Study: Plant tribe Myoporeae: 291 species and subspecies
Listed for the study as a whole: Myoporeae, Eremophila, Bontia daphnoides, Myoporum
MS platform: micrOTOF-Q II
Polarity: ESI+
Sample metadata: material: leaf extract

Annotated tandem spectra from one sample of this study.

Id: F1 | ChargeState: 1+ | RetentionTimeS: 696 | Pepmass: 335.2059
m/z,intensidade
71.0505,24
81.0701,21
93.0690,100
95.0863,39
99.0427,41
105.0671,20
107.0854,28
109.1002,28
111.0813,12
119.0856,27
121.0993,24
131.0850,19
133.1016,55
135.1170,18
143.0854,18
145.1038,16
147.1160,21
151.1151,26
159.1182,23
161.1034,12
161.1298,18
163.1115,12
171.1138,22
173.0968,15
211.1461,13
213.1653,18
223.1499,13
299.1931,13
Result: The ion is C16H31O7+. Another ion of the same compound would help confirm this.
Peak assignments: 173.0968: C12H13O+ loss of C4H18O6 | 163.1115: C11H15O+ loss of C5H16O6 | 159.1182: C12H15+ loss of C4H16O7 | 147.1160: C11H15+ loss of C5H16O7 | 143.0854: C11H11+ loss of C5H20O7 | 135.1170: C10H15+ | 133.1016: C10H13+ | 131.0850: C10H11+ | 121.0993: C9H13+ | 119.0856: C9H11+ | 111.0813: C7H11O+ | 109.1002: C8H13+ | 107.0854: C8H11+ | 99.0427: C5H7O2+ | 95.0863: C7H11+ | 93.0690: C7H9+ | 81.0701: C6H9+ | 71.0505: C4H7O+

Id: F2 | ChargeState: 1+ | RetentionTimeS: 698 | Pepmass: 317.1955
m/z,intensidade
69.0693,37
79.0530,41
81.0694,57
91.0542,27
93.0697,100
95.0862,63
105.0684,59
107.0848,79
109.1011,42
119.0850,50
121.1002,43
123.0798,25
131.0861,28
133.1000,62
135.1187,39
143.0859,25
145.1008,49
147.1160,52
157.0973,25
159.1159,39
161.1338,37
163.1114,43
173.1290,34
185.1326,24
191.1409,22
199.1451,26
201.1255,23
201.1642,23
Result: Ion C16H29O6+, likely [M+H]+ of C16H28O6; structure open.
Peak assignments: 201.1642: C15H21+ loss of CH8O6 | 201.1255: C14H17O+ loss of C2H12O5 | 191.1409: C13H19O+ loss of C3H10O5 | 185.1326: C14H17+ loss of C2H12O6 | 163.1114: C11H15O+ loss of C5H14O5 | 161.1338: C12H17+ loss of C4H12O6 | 159.1159: C12H15+ loss of C4H14O6 | 147.1160: C11H15+ loss of C5H14O6 | 145.1008: C11H13+ loss of C5H16O6 | 143.0859: C11H11+ loss of C5H18O6 | 133.1000: C10H13+ loss of C6H16O6 | 131.0861: C10H11+ loss of C6H18O6 | 123.0798: C8H11O+ loss of C8H18O5 | 121.1002: C9H13+ loss of C7H16O6 | 119.0850: C9H11+ loss of C7H18O6 | 109.1011: C8H13+ | 107.0848: C8H11+ | 105.0684: C8H9+ | 95.0862: C7H11+ | 93.0697: C7H9+ | 91.0542: C7H7+ | 81.0694: C6H9+ | 79.0530: C6H7+ | 69.0693: C5H9+

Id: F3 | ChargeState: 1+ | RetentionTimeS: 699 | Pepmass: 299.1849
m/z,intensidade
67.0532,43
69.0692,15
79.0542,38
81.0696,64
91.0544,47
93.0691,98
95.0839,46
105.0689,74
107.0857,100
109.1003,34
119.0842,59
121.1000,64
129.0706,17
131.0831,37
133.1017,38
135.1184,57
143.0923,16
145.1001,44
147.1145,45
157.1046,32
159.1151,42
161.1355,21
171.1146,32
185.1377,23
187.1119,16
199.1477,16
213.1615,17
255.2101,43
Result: The ion is C16H27O5+.
Peak assignments: 199.1477: C15H19+ loss of CH8O5 | 187.1119: C13H15O+ loss of C3H12O4 | 171.1146: C13H15+ loss of C3H12O5 | 159.1151: C12H15+ loss of C4H12O5 | 145.1001: C11H13+ loss of C5H14O5 | 135.1184: C10H15+ loss of C6H12O5 | 133.1017: C10H13+ loss of C6H14O5 | 129.0706: C10H9+ loss of C6H18O5 | 121.1000: C9H13+ loss of C7H14O5 | 119.0842: C9H11+ loss of C7H16O5 | 109.1003: C8H13+ loss of C8H14O5 | 107.0857: C8H11+ loss of C8H16O5 | 105.0689: C8H9+ loss of C8H18O5 | 95.0839: C7H11+ | 93.0691: C7H9+ | 91.0544: C7H7+ | 81.0696: C6H9+ | 79.0542: C6H7+ | 69.0692: C5H9+ | 67.0532: C5H7+

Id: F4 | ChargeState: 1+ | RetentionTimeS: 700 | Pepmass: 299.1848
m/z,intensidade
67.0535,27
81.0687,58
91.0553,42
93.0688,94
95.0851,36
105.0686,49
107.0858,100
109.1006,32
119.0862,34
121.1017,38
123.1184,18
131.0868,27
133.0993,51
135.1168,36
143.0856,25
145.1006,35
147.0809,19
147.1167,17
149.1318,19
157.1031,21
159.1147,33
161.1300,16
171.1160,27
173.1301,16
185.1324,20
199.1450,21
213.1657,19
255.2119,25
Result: The ion is C16H27O5+.
Peak assignments: 185.1324: C14H17+ loss of C2H10O5 | 171.1160: C13H15+ loss of C3H12O5 | 159.1147: C12H15+ loss of C4H12O5 | 149.1318: C11H17+ loss of C5H10O5 | 147.1167: C11H15+ loss of C5H12O5 | 147.0809: C10H11O+ loss of C6H16O4 | 145.1006: C11H13+ loss of C5H14O5 | 143.0856: C11H11+ loss of C5H16O5 | 135.1168: C10H15+ loss of C6H12O5 | 133.0993: C10H13+ loss of C6H14O5 | 131.0868: C10H11+ loss of C6H16O5 | 123.1184: C9H15+ loss of C7H12O5 | 121.1017: C9H13+ loss of C7H14O5 | 119.0862: C9H11+ loss of C7H16O5 | 109.1006: C8H13+ loss of C8H14O5 | 107.0858: C8H11+ loss of C8H16O5 | 105.0686: C8H9+ loss of C8H18O5 | 95.0851: C7H11+ | 93.0688: C7H9+ | 91.0553: C7H7+ | 81.0687: C6H9+ | 67.0535: C5H7+

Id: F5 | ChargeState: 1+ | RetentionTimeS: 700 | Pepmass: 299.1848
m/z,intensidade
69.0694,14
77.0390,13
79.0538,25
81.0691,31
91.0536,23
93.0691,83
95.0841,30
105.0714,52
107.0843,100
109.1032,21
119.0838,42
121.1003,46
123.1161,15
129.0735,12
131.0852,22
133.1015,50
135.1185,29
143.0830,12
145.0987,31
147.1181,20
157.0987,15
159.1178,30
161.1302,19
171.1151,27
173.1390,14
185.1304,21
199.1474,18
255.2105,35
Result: The ion is C16H27O5+.
Peak assignments: 199.1474: C15H19+ loss of CH8O5 | 185.1304: C14H17+ loss of C2H10O5 | 171.1151: C13H15+ loss of C3H12O5 | 159.1178: C12H15+ loss of C4H12O5 | 147.1181: C11H15+ loss of C5H12O5 | 135.1185: C10H15+ loss of C6H12O5 | 133.1015: C10H13+ loss of C6H14O5 | 131.0852: C10H11+ loss of C6H16O5 | 123.1161: C9H15+ loss of C7H12O5 | 121.1003: C9H13+ loss of C7H14O5 | 119.0838: C9H11+ loss of C7H16O5 | 107.0843: C8H11+ loss of C8H16O5 | 105.0714: C8H9+ loss of C8H18O5 | 95.0841: C7H11+ | 93.0691: C7H9+ | 91.0536: C7H7+ | 81.0691: C6H9+ | 79.0538: C6H7+ | 77.0390: C6H5+ | 69.0694: C5H9+
